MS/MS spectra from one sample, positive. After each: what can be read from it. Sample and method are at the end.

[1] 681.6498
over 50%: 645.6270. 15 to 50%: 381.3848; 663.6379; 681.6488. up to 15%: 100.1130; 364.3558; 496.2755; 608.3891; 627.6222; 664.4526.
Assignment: Ion C42H85N2O4+, likely [M+H]+ of C42H84N2O4; structure open. Class: Fatty Acyls. tR 11.0 min.
Possible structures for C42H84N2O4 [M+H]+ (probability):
- CCCCCCC(O)CCCCCCCCCCC(=O)NCCCCCCNC(=O)CCCCCCCCCCC(O)CCCCCC (0.30)
- CCCCCCCCC(O)CCCCCCCCC(=O)NCCCCCCNC(=O)CCCCCCCCC(O)CCCCCCCC (0.05)
- other (0.65)

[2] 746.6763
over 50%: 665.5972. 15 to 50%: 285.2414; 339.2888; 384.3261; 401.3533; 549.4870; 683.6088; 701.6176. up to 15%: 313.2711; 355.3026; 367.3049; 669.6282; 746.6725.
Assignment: Not annotated. tR 11.0 min.

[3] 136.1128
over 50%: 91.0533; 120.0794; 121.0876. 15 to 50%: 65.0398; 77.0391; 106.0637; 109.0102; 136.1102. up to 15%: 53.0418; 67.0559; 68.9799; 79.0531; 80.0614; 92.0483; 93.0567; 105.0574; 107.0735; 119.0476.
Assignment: The ion is C9H14N+. tR 11.1 min.

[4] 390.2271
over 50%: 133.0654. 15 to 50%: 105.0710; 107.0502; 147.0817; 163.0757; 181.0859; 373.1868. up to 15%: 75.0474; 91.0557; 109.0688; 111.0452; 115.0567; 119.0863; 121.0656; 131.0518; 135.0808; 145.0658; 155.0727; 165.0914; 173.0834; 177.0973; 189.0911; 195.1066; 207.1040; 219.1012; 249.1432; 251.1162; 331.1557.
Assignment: Peaks explained: 147.0817 C10H11O+, 133.0654 C9H9O+, 107.0502 C7H7O+, 105.0710 C8H9+. The ion is C22H32NO5+. tR 11.1 min.

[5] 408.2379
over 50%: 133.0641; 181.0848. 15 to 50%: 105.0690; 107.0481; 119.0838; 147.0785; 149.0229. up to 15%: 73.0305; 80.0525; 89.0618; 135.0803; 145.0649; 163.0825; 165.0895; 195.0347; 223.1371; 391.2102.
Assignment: Ion C22H34NO6+, likely [M+NH4]+ of C22H30O6; structure open. tR 11.1 min.

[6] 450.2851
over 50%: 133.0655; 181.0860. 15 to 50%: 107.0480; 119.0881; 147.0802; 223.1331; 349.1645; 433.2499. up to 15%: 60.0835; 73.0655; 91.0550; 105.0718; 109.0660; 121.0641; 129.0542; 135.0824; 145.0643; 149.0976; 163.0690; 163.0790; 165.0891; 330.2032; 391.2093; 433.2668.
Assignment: Fragments: 181.0860 C10H13O3+, 133.0655 C9H9O+. Ion C25H40NO6+, likely [M+NH4]+ of C25H36O6; structure open. Class: Benzene and substituted derivatives. tR 11.1 min.

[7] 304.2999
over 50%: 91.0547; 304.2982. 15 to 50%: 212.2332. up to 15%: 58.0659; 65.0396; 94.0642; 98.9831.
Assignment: Assigned ions: 91.0547 C7H7+, 58.0659 C3H8N+. Benzododecinium, CCCCCCCCCCCC[N+](C)(C)Cc1ccccc1 or a close isomer (C21H38N, [M]+). Class: Benzene and substituted derivatives. tR 11.1 min.
Possible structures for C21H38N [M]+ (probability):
- Benzododecinium, CCCCCCCCCCCC[N+](C)(C)Cc1ccccc1 (0.48)
- other (0.52)

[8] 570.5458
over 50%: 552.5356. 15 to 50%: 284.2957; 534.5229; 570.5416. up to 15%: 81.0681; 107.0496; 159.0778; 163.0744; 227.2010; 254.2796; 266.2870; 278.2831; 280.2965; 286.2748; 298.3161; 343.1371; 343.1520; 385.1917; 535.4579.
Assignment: Fragments: 552.5356 C35H70NO3+, 534.5229 C35H68NO2+, 286.2748 C17H36NO2+, 284.2957 C18H38NO+, 266.2870 C18H36N+. Ion C35H72NO4+, likely [M+H]+ of C35H71NO4; structure open. tR 11.1 min.

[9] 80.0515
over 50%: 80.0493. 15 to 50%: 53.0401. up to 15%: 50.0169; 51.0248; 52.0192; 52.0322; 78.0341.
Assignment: The ion is C5H6N+. Class: Pyridines and derivatives. tR 11.1 min.

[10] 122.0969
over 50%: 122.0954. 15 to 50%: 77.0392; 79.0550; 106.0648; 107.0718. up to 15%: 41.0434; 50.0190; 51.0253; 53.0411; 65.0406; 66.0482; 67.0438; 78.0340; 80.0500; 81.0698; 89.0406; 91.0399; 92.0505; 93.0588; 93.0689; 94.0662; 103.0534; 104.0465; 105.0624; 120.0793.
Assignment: Ion C8H12N+, likely [M+H]+ of C8H11N; structure open. Class: Pyridines and derivatives. tR 11.1 min.
Possible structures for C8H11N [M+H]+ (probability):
- 2,4,6-Trimethylpyridine, Cc1cc(C)nc(C)c1 (0.15)
- 2,3,6-trimethylpyridine, Cc1ccc(C)c(C)n1 (0.06)
- 2,3,5-Trimethylpyridine, Cc1cnc(C)c(C)c1 (0.04)
- other (0.75)

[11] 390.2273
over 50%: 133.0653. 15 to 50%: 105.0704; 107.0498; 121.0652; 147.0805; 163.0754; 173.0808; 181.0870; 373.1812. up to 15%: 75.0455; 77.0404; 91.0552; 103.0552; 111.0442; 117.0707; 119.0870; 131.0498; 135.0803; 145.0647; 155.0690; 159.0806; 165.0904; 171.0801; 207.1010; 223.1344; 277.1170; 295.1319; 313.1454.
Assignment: Main product ions: 163.0754 C10H11O2+, 147.0805 C10H11O+, 133.0653 C9H9O+, 107.0498 C7H7O+. The ion is C22H32NO5+. tR 11.1 min.

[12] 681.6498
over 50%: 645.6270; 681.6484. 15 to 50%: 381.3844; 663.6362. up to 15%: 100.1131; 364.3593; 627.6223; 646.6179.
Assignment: The ion is C42H85N2O4+. tR 11.1 min.

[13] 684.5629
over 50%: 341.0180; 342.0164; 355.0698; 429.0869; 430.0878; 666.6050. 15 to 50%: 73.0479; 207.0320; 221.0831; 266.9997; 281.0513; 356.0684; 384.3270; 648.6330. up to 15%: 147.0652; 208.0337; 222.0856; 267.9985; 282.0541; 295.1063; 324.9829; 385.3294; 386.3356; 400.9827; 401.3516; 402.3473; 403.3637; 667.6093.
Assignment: Unassigned. tR 11.2 min.

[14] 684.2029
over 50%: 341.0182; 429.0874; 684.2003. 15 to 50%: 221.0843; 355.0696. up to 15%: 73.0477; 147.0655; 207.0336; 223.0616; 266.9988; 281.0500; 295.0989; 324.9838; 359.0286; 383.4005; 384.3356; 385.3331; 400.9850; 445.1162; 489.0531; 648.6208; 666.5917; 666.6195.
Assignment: Not annotated. tR 11.2 min.

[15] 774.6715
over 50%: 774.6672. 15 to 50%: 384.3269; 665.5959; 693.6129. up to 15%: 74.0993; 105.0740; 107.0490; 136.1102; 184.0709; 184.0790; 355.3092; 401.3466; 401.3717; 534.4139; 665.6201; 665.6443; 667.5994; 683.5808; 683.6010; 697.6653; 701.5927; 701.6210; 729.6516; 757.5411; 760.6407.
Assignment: Unknown. tR 11.2 min.

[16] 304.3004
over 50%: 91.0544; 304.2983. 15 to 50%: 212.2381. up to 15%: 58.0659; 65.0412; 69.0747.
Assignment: Benzododecinium, CCCCCCCCCCCC[N+](C)(C)Cc1ccccc1 or a close isomer (C21H38N, [M]+). Class: Benzene and substituted derivatives. tR 11.2 min.
Possible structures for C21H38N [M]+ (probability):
- Benzododecinium, CCCCCCCCCCCC[N+](C)(C)Cc1ccccc1 (0.48)
- other (0.52)

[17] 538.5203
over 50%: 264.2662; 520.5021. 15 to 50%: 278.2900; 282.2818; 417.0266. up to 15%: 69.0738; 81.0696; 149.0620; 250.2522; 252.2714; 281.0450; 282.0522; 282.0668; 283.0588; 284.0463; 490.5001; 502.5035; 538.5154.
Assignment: Lipid: Cer 18:1;O2/16:0 (C34H67NO3, [M+H]+). Double-bond positions are not determined. tR 11.2 min.

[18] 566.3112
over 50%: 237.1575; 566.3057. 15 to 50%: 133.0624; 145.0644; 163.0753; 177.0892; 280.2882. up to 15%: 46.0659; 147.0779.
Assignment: Not annotated. tR 11.2 min.

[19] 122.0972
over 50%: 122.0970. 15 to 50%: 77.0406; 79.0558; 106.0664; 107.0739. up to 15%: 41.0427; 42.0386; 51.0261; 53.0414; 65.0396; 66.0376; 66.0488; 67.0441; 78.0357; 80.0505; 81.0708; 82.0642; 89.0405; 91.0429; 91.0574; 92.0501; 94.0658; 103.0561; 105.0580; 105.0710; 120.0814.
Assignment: Ion C8H12N+, likely [M+H]+ of C8H11N; structure open. Class: Pyridines and derivatives. tR 11.3 min.
Possible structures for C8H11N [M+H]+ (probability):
- 2,4,6-Trimethylpyridine, Cc1cc(C)nc(C)c1 (0.15)
- 2,3,6-trimethylpyridine, Cc1ccc(C)c(C)n1 (0.06)
- 2,3,5-Trimethylpyridine, Cc1cnc(C)c(C)c1 (0.04)
- other (0.75)

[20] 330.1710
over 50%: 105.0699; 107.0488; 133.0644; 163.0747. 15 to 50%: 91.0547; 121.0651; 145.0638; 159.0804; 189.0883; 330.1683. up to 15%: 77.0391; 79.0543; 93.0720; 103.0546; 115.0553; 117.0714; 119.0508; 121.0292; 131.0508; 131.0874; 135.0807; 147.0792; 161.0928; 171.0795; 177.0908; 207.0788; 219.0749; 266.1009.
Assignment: C19H20O4, [M+NH4]+: 2,2`-{Methylenebis[(4,1-phenylene)oxymethylene]}bis(oxirane) or an isomer (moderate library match). c1cc(OCC2CO2)ccc1Cc1ccc(OCC2CO2)cc1. tR 11.3 min.

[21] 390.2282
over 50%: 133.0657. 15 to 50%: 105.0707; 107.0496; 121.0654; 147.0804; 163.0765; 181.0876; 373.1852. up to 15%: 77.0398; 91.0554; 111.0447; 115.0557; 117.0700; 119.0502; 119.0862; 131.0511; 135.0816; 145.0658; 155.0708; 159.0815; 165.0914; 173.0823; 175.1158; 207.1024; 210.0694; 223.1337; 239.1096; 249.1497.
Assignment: Fragment formulas: 147.0804 C10H11O+, 133.0657 C9H9O+, 107.0496 C7H7O+, 105.0707 C8H9+. The ion is C22H32NO5+. tR 11.3 min.

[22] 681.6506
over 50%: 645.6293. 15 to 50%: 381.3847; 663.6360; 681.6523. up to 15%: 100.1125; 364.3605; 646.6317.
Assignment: Fragments: 663.6360 C42H83N2O3+, 645.6293 C42H81N2O2+, 381.3847 C24H49N2O+, 364.3605 C24H46NO+, 100.1125 C6H14N+. Ion C42H85N2O4+, likely [M+H]+ of C42H84N2O4; structure open. Class: Fatty Acyls. tR 11.3 min.
Possible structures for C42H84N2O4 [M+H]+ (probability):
- CCCCCCC(O)CCCCCCCCCCC(=O)NCCCCCCNC(=O)CCCCCCCCCCC(O)CCCCCC (0.30)
- CCCCCCCCC(O)CCCCCCCCC(=O)NCCCCCCNC(=O)CCCCCCCCC(O)CCCCCCCC (0.05)
- other (0.65)

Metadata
Source given for the study: unidentified soil organisms
MS platform: TripleTOF 5600
Sample metadata: material: soil; method: positive mode, TripleTOF 5600
Dataset: Nitrogen deposition soil samples
